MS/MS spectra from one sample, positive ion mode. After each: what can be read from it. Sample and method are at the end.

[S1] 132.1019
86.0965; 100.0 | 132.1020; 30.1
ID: Likely formula C6H13NO2 ([M+H]+, ion C6H14NO2+). Likely class: Carboxylic acids and derivatives. (p = 0.99).
Fragment ions: m/z 132.1020 C6H14NO2+ (precursor); m/z 86.0965 C5H12N+ (loss of CH2O2)
Candidates for C6H13NO2 [M+H]+, with the chance of each: 28% Leucine, CC(C)CC(N)C(=O)O; 8% Isoleucine, CCC(C)C(N)C(=O)O; 64% none of these

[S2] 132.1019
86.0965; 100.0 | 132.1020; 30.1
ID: Likely formula C6H13NO2 ([M+H]+, ion C6H14NO2+). Likely class: Carboxylic acids and derivatives. (p = 0.99).
Fragment ions: m/z 132.1020 C6H14NO2+ (precursor); m/z 86.0965 C5H12N+ (loss of CH2O2)
Candidates for C6H13NO2 [M+H]+, with the chance of each: 28% Leucine, CC(C)CC(N)C(=O)O; 8% Isoleucine, CCC(C)C(N)C(=O)O; 64% none of these

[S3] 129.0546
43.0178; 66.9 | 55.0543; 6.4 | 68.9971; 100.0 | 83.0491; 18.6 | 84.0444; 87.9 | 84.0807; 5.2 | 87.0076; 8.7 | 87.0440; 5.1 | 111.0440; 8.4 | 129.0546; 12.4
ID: Composition C6H9O3+; not identified further. (p = 0.99).
Fragment ions: m/z 129.0546 C6H9O3+ (precursor); m/z 111.0440 C6H7O2+ (loss of H2O); m/z 87.0440 C4H7O2+ (loss of C2H2O); m/z 87.0076 C3H3O3+ (loss of C3H6); m/z 83.0491 C5H7O+ (loss of CH2O2); m/z 68.9971 C3HO2+ (loss of C3H8O); m/z 55.0543 C4H7+ (loss of C2H2O3); m/z 43.0178 C2H3O+ (loss of C4H6O2)

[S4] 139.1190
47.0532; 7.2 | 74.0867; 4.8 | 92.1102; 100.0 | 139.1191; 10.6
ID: Unknown.

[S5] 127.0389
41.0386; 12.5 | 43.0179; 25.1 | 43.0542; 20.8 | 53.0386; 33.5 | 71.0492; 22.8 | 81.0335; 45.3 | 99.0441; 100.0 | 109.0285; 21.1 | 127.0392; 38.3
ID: Composition C6H7O3+; not identified further. (p = 1.00).
Fragment ions: m/z 127.0392 C6H7O3+ (precursor); m/z 109.0285 C6H5O2+ (loss of H2O); m/z 99.0441 C5H7O2+ (loss of CO); m/z 81.0335 C5H5O+ (loss of CH2O2); m/z 71.0492 C4H7O+ (loss of C2O2); m/z 53.0386 C4H5+ (loss of C2H2O3); m/z 43.0542 C3H7+ (loss of C3O3); m/z 43.0179 C2H3O+ (loss of C4H4O2); m/z 41.0386 C3H5+ (loss of C3H2O3)

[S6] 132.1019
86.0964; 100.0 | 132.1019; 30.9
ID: Likely formula C6H13NO2 ([M+H]+, ion C6H14NO2+). Likely class: Carboxylic acids and derivatives. (p = 0.99).
Fragment ions: m/z 132.1019 C6H14NO2+ (precursor); m/z 86.0964 C5H12N+ (loss of CH2O2)
Candidates for C6H13NO2 [M+H]+, with the chance of each: 28% Leucine, CC(C)CC(N)C(=O)O; 8% Isoleucine, CCC(C)C(N)C(=O)O; 64% none of these

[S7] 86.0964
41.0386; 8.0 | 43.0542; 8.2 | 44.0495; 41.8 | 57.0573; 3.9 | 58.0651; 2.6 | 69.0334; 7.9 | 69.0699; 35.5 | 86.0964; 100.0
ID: Composition C5H12N+; not identified further. Possibly formed in the source. (p = 1.00).
Fragment ions: m/z 86.0964 C5H12N+ (precursor); m/z 69.0699 C5H9+ (loss of NH3); m/z 58.0651 C3H8N+ (loss of C2H4); m/z 44.0495 C2H6N+ (loss of C3H6); m/z 43.0542 C3H7+ (loss of C2H5N); m/z 41.0386 C3H5+ (loss of C2H7N)

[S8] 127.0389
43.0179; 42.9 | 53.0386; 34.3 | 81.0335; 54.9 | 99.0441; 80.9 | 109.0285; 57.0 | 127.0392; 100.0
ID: Composition C6H7O3+; not identified further. (p = 1.00).
Fragment ions: m/z 127.0392 C6H7O3+ (precursor); m/z 109.0285 C6H5O2+ (loss of H2O); m/z 99.0441 C5H7O2+ (loss of CO); m/z 81.0335 C5H5O+ (loss of CH2O2); m/z 53.0386 C4H5+ (loss of C2H2O3); m/z 43.0179 C2H3O+ (loss of C4H4O2)

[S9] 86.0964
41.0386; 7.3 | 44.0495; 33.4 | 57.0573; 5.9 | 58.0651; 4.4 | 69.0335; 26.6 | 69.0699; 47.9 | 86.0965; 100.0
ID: Composition C5H12N+; not identified further. Possibly formed in the source. (p = 1.00).
Fragment ions: m/z 86.0965 C5H12N+ (precursor); m/z 69.0699 C5H9+ (loss of NH3); m/z 58.0651 C3H8N+ (loss of C2H4); m/z 44.0495 C2H6N+ (loss of C3H6); m/z 41.0386 C3H5+ (loss of C2H7N)

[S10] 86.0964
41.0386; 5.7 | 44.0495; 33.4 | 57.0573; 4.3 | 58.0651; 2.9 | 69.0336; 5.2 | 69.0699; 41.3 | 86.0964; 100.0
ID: Composition C5H12N+; not identified further. Possibly formed in the source. (p = 1.00).
Fragment ions: m/z 86.0964 C5H12N+ (precursor); m/z 69.0699 C5H9+ (loss of NH3); m/z 58.0651 C3H8N+ (loss of C2H4); m/z 44.0495 C2H6N+ (loss of C3H6); m/z 41.0386 C3H5+ (loss of C2H7N)

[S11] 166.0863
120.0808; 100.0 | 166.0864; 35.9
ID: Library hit: Phenylalanine; C9H11NO2; [M+H]+; NC(Cc1ccccc1)C(=O)O. Isomers are not excluded. Compound class: Carboxylic acids and derivatives.
Fragment ions: m/z 166.0864 C9H12NO2+ (precursor); m/z 120.0808 C8H10N+ (loss of CH2O2)

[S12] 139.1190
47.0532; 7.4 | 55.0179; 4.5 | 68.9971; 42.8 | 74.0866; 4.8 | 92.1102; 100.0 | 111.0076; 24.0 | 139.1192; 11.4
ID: Not annotated.

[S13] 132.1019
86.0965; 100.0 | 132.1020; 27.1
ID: Composition C6H14NO2+; not identified further. Likely class: Carboxylic acids and derivatives. (p = 1.00).
Fragment ions: m/z 132.1020 C6H14NO2+ (precursor); m/z 86.0965 C5H12N+ (loss of CH2O2)

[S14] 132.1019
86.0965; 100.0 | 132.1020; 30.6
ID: Likely formula C6H13NO2 ([M+H]+, ion C6H14NO2+). Likely class: Carboxylic acids and derivatives. (p = 0.99).
Fragment ions: m/z 132.1020 C6H14NO2+ (precursor); m/z 86.0965 C5H12N+ (loss of CH2O2)
Candidates for C6H13NO2 [M+H]+, with the chance of each: 28% Leucine, CC(C)CC(N)C(=O)O; 8% Isoleucine, CCC(C)C(N)C(=O)O; 64% none of these

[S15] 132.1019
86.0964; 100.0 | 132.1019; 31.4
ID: Likely formula C6H13NO2 ([M+H]+, ion C6H14NO2+). Likely class: Carboxylic acids and derivatives. (p = 0.99).
Fragment ions: m/z 132.1019 C6H14NO2+ (precursor); m/z 86.0964 C5H12N+ (loss of CH2O2)
Candidates for C6H13NO2 [M+H]+, with the chance of each: 28% Leucine, CC(C)CC(N)C(=O)O; 8% Isoleucine, CCC(C)C(N)C(=O)O; 64% none of these

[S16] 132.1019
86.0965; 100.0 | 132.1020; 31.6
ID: Likely formula C6H13NO2 ([M+H]+, ion C6H14NO2+). Likely class: Carboxylic acids and derivatives. (p = 0.99).
Fragment ions: m/z 132.1020 C6H14NO2+ (precursor); m/z 86.0965 C5H12N+ (loss of CH2O2)
Candidates for C6H13NO2 [M+H]+, with the chance of each: 28% Leucine, CC(C)CC(N)C(=O)O; 8% Isoleucine, CCC(C)C(N)C(=O)O; 64% none of these

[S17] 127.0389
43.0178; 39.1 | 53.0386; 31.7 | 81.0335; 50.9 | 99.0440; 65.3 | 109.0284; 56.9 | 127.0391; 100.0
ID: Composition C6H7O3+; not identified further. (p = 1.00).
Fragment ions: m/z 127.0391 C6H7O3+ (precursor); m/z 109.0284 C6H5O2+ (loss of H2O); m/z 99.0440 C5H7O2+ (loss of CO); m/z 81.0335 C5H5O+ (loss of CH2O2); m/z 53.0386 C4H5+ (loss of C2H2O3); m/z 43.0178 C2H3O+ (loss of C4H4O2)

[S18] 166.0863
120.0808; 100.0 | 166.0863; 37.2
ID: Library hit: Phenylalanine; C9H11NO2; [M+H]+; NC(Cc1ccccc1)C(=O)O. Isomers are not excluded. Compound class: Carboxylic acids and derivatives.
Fragment ions: m/z 166.0863 C9H12NO2+ (precursor); m/z 120.0808 C8H10N+ (loss of CH2O2)

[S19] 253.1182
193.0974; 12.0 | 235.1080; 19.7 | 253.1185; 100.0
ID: Likely formula C12H16N2O4 ([M+H]+, ion C12H17N2O4+). (p = 0.91).
Fragment ions: m/z 253.1185 C12H17N2O4+ (precursor); m/z 235.1080 C12H15N2O3+ (loss of H2O); m/z 193.0974 C10H13N2O2+ (loss of C2H4O2)

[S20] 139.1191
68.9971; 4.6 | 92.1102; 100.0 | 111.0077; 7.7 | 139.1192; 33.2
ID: No annotation.

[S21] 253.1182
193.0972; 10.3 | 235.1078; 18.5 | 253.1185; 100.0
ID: Likely formula C12H16N2O4 ([M+H]+, ion C12H17N2O4+). (p = 0.91).
Fragment ions: m/z 253.1185 C12H17N2O4+ (precursor); m/z 235.1078 C12H15N2O3+ (loss of H2O); m/z 193.0972 C10H13N2O2+ (loss of C2H4O2)

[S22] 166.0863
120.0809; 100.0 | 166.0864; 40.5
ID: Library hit: Phenylalanine; C9H11NO2; [M+H]+; NC(Cc1ccccc1)C(=O)O. Isomers are not excluded. Belongs to Carboxylic acids and derivatives.
Fragment ions: m/z 166.0864 C9H12NO2+ (precursor); m/z 120.0809 C8H10N+ (loss of CH2O2)

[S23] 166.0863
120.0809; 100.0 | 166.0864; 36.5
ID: Composition C9H12NO2+; not identified further. (p = 1.00).
Fragment ions: m/z 166.0864 C9H12NO2+ (precursor); m/z 120.0809 C8H10N+ (loss of CH2O2)

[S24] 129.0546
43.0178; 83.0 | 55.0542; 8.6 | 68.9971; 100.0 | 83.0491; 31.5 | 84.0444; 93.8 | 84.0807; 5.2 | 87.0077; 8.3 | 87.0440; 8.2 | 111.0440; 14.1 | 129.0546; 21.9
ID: Composition C6H9O3+; not identified further. (p = 0.99).
Fragment ions: m/z 129.0546 C6H9O3+ (precursor); m/z 111.0440 C6H7O2+ (loss of H2O); m/z 87.0440 C4H7O2+ (loss of C2H2O); m/z 87.0077 C3H3O3+ (loss of C3H6); m/z 83.0491 C5H7O+ (loss of CH2O2); m/z 68.9971 C3HO2+ (loss of C3H8O); m/z 55.0542 C4H7+ (loss of C2H2O3); m/z 43.0178 C2H3O+ (loss of C4H6O2)

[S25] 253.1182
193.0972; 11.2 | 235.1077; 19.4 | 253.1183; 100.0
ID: Likely formula C12H16N2O4 ([M+H]+, ion C12H17N2O4+). (p = 0.91).
Fragment ions: m/z 253.1183 C12H17N2O4+ (precursor); m/z 235.1077 C12H15N2O3+ (loss of H2O); m/z 193.0972 C10H13N2O2+ (loss of C2H4O2)
